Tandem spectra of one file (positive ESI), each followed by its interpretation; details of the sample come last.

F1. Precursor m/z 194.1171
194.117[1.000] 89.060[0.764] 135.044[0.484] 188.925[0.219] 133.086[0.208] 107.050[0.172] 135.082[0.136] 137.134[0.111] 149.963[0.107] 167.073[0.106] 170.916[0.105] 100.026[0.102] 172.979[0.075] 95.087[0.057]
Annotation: The ion is C11H16NO2+. Confidence 0.99. Eluted at 0.2 min.
Fragment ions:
- m/z 95.087 C7H11+ loss of C4H5NO2
- m/z 107.050 C7H7O+ loss of C4H9NO
- m/z 135.044 C8H7O2+ loss of C3H9N
- m/z 194.117 C11H16NO2+ precursor

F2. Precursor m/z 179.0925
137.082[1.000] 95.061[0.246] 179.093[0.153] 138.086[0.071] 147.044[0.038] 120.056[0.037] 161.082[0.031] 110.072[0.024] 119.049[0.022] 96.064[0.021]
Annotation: The ion is C8H11N4O+. Confidence 1.00. Eluted at 0.2 min.
Fragment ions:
- m/z 95.061 C5H7N2+ loss of C3H4N2O
- m/z 137.082 C6H9N4+ loss of C2H2O
- m/z 179.093 C8H11N4O+ precursor

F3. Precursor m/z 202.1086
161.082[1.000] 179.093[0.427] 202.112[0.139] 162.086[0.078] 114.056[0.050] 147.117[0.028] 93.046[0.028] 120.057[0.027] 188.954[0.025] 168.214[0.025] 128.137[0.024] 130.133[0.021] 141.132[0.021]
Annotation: The ion is C10H12N5+. Confidence 0.99. Eluted at 0.2 min.
Fragment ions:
- m/z 161.082 C8H9N4+ loss of C2H3N

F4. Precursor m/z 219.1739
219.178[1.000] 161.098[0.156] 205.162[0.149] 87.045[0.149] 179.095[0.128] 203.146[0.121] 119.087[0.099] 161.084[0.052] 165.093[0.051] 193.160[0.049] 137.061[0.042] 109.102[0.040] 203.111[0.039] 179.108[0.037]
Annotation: No confident match or formula. Eluted at 0.3 min.

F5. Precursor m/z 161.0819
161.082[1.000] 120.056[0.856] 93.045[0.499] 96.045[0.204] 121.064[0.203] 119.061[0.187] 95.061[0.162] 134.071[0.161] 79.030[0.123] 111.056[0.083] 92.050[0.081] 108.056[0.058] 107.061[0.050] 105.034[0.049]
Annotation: The ion is C8H9N4+. Confidence 0.97. Eluted at 0.3 min.
Fragment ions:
- m/z 79.030 C4H3N2+ loss of C4H6N2
- m/z 92.050 C6H6N+ loss of C2H3N3
- m/z 93.045 C5H5N2+ loss of C3H4N2
- m/z 95.061 C5H7N2+ loss of C3H2N2
- m/z 107.061 C6H7N2+ loss of C2H2N2
- m/z 108.056 C5H6N3+ loss of C3H3N
- m/z 119.061 C7H7N2+ loss of CH2N2
- m/z 120.056 C6H6N3+ loss of C2H3N
- m/z 121.064 C6H7N3+•
- m/z 134.071 C7H8N3+ loss of HCN
- m/z 161.082 C8H9N4+ precursor

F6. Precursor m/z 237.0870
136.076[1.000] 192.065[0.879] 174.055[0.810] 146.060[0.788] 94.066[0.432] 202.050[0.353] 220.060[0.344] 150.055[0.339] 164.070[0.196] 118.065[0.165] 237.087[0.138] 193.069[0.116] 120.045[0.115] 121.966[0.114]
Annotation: [M+H]+, C11H12N2O4, NC(CC(=O)c1ccccc1NC=O)C(=O)O, Formylkynurenine [level 2]. Eluted at 0.6 min.
Fragment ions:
- m/z 94.066 C6H8N+ loss of C5H5NO4
- m/z 118.065 C8H8N+ loss of C3H5NO4
- m/z 120.045 C7H6NO+ from *c1ccccc1NC=O
- m/z 136.076 C8H10NO+ loss of C3H3NO3
- m/z 146.060 C9H8NO+ loss of C2H5NO3
- m/z 150.055 C8H8NO2+ from *C(=O)c1ccccc1NC=O
- m/z 164.070 C9H10NO2+ from *CC(=O)c1ccccc1NC=O
- m/z 174.055 C10H8NO2+ loss of CH5NO2
- m/z 192.065 C10H10NO3+ loss of CH3NO
- m/z 202.050 C11H8NO3+ loss of H2O + NH3
- m/z 220.060 C11H10NO4+ loss of NH3
- m/z 237.087 C11H13N2O4+ precursor

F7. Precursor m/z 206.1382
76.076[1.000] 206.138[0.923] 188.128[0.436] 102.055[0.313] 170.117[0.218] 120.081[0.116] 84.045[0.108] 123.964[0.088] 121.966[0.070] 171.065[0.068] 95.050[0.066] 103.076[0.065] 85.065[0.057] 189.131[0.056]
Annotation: C9H19NO4, [M+H]+: Dexpanthenol or an isomer (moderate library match). CC(C)(CO)C(O)C(=O)NCCCO. Eluted at 0.6 min.
Fragment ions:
- m/z 76.076 C3H10NO+ loss of C6H10O3
- m/z 84.045 C4H6NO+ loss of C5H14O3
- m/z 85.065 C5H9O+ loss of C4H11NO3
- m/z 95.050 C6H7O+ loss of C3H13NO3
- m/z 102.055 C4H8NO2+ loss of C5H12O2
- m/z 103.076 C5H11O2+ loss of C4H9NO2
- m/z 170.117 C9H16NO2+ loss of 2 H2O
- m/z 188.128 C9H18NO3+ loss of H2O
- m/z 206.138 C9H20NO4+ precursor

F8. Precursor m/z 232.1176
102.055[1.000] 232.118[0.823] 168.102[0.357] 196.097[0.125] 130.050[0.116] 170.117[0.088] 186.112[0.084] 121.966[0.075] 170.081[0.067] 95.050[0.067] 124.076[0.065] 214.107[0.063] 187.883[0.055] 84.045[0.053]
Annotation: Likely formula C10H17NO5 ([M+H]+, ion C10H18NO5+). Confidence 0.86. Eluted at 0.6 min.
Fragment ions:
- m/z 84.045 C4H6NO+ loss of C6H12O4
- m/z 95.050 C6H7O+ loss of C4H11NO4
- m/z 102.055 C4H8NO2+ loss of C6H10O3
- m/z 124.076 C7H10NO+ loss of C3H8O4
- m/z 130.050 C5H8NO3+ loss of C5H10O2
- m/z 168.102 C9H14NO2+ loss of CH2O2 + H2O
- m/z 170.081 C8H12NO3+ loss of C2H6O2
- m/z 170.117 C9H16NO2+ loss of CH2O3
- m/z 186.112 C9H16NO3+ loss of CH2O2
- m/z 196.097 C10H14NO3+ loss of 2 H2O
- m/z 214.107 C10H16NO4+ loss of H2O
- m/z 232.118 C10H18NO5+ precursor

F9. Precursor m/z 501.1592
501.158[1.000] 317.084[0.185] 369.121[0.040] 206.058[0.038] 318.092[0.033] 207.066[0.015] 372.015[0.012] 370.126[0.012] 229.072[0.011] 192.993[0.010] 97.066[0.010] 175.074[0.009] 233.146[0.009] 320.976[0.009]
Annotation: Likely formula C20H30O13 ([M+Na]+, ion C20H30NaO13+). Likely class: Organooxygen compounds. Confidence 0.93. Eluted at 0.7 min.
Fragment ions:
- m/z 97.066 C6H9O+
- m/z 175.074 C9H12NaO2+
- m/z 206.058 C11H10O4+•
- m/z 207.066 C11H11O4+
- m/z 317.084 C11H18NaO9+ loss of C9H12O4
- m/z 501.158 C20H30NaO13+ precursor

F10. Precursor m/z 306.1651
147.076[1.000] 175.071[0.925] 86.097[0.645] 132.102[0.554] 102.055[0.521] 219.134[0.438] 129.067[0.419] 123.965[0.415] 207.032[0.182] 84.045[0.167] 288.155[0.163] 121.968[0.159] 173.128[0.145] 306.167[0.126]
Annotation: Likely formula C12H23N3O6 ([M+H]+, ion C12H24N3O6+). Confidence 0.95. Eluted at 0.7 min.
Ranked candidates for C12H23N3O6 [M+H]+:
- Ser-Ser-Leu, CC(C)CC(NC(=O)C(CO)NC(=O)C(N)CO)C(=O)O: 0.49
- Ser-Ser-Ile, CCC(C)C(NC(=O)C(CO)NC(=O)C(N)CO)C(=O)O: 0.10
- not listed: 0.41
Fragment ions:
- m/z 84.045 C4H6NO+
- m/z 86.097 C5H12N+
- m/z 102.055 C4H8NO2+
- m/z 132.102 C6H14NO2+ loss of C6H10N2O4
- m/z 147.076 C5H11N2O3+ loss of C7H13NO3
- m/z 173.128 C8H17N2O2+ loss of C4H7NO4
- m/z 175.071 C6H11N2O4+ loss of C6H13NO2
- m/z 219.134 C9H19N2O4+ loss of C3H5NO2
- m/z 288.155 C12H22N3O5+ loss of H2O
- m/z 306.167 C12H24N3O6+ precursor

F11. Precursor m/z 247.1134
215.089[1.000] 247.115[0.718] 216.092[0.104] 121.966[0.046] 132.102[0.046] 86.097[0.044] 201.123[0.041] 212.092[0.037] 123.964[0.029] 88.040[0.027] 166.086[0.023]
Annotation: Unassigned. Eluted at 0.7 min.

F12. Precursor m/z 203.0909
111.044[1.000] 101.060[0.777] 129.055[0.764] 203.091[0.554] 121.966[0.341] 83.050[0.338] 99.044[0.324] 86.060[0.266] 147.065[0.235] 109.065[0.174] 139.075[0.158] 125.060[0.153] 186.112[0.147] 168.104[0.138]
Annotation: The ion is C9H15O5+. Confidence 0.98. Eluted at 0.8 min.
Fragment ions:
- m/z 83.050 C5H7O+ loss of C4H8O4
- m/z 99.044 C5H7O2+ loss of C4H8O3
- m/z 101.060 C5H9O2+ loss of C4H6O3
- m/z 109.065 C7H9O+ loss of C2H6O4
- m/z 111.044 C6H7O2+ loss of C3H8O3
- m/z 125.060 C7H9O2+ loss of C2H6O3
- m/z 129.055 C6H9O3+ loss of C3H6O2
- m/z 139.075 C8H11O2+ loss of CH2O2 + H2O
- m/z 147.065 C6H11O4+ loss of C3H4O
- m/z 203.091 C9H15O5+ precursor

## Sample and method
Source given for the study: environmental samples
Acquired on: Q Exactive
Setting: roommates apartment
Material: surface swab
Extract: 50% ethanol swab
Dataset: MS Human Habitat Group 4
